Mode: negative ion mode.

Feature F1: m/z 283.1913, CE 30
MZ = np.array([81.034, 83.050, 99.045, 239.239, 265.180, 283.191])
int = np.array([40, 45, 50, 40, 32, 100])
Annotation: Composition C16H27O4-; not identified further. (p = 0.99). Elutes at 207 s.
Assigned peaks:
- 81.034: C5H5O-
- 83.050: C5H7O-
- 99.045: C5H7O2- (C11H20O2 lost)
- 265.180: C16H25O3- (H2O lost)
- 283.191: C16H27O4- precursor

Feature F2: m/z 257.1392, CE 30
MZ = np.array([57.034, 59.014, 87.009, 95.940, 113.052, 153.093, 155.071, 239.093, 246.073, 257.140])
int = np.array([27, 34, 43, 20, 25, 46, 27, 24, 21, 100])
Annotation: Composition C13H21O5-; not identified further. (p = 0.98). Elutes at 206 s.
Assigned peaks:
- 57.034: C3H5O-
- 59.014: C2H3O2- (C11H18O3 lost)
- 87.009: C3H3O3- (C10H18O2 lost)
- 153.093: C9H13O2- (C4H8O3 lost)
- 155.071: C8H11O3- (C5H10O2 lost)
- 257.140: C13H21O5- precursor

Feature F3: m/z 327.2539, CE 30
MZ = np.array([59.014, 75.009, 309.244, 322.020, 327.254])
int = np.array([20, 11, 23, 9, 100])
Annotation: Composition C19H35O4-; not identified further. (p = 0.99). Elutes at 207 s.
Assigned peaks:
- 59.014: C2H3O2-
- 75.009: C2H3O3-
- 309.244: C19H33O3- (H2O lost)
- 327.254: C19H35O4- precursor

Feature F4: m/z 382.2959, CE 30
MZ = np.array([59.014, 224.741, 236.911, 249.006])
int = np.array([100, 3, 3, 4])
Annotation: Composition C22H40NO4-; not identified further. (p = 0.99). Elutes at 206 s.
Assigned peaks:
- 59.014: C2H3O2-

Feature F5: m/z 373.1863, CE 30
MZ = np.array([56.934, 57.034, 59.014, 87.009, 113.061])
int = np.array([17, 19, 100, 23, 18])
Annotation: Composition C18H29O8-; not identified further. (p = 0.98). Elutes at 207 s.
Assigned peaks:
- 57.034: C3H5O-
- 59.014: C2H3O2-
- 87.009: C3H3O3-
- 113.061: C6H9O2-

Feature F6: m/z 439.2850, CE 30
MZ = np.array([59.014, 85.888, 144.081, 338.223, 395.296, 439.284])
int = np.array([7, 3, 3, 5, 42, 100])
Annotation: Likely formula C28H40O4 ([M-H]-, ion C28H39O4-). (p = 0.93). Elutes at 207 s.
Assigned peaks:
- 59.014: C2H3O2-
- 395.296: C27H39O2- (CO2 lost)
- 439.284: C28H39O4- precursor

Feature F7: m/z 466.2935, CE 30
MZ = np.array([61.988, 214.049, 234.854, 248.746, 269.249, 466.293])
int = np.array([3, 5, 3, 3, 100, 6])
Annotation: [M-H]- of LPE 17:0, C22H46NO7P (rule-based lipid annotation). Elutes at 206 s.
Assigned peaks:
- 214.049: C5H13NO6P-
- 269.249: C17H33O2- (C5H12NO5P lost)
- 466.293: C22H45NO7P- precursor

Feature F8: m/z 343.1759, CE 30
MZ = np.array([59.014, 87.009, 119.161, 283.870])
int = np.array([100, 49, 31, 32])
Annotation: Composition C17H27O7-; not identified further. (p = 0.95). Elutes at 205 s.
Assigned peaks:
- 59.014: C2H3O2-
- 87.009: C3H3O3-

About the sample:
Sample origin: Caenorhabditis elegans
Acquired on: Thermo Orbitrap ID-X Tribrid
Genotype: wild type
Material: whole worms (day 1 adults)
Medium: NGM plates with OP50, 51 mM NaCl
Time: day 1 adult
Method: negative mode lipidomics, C18
This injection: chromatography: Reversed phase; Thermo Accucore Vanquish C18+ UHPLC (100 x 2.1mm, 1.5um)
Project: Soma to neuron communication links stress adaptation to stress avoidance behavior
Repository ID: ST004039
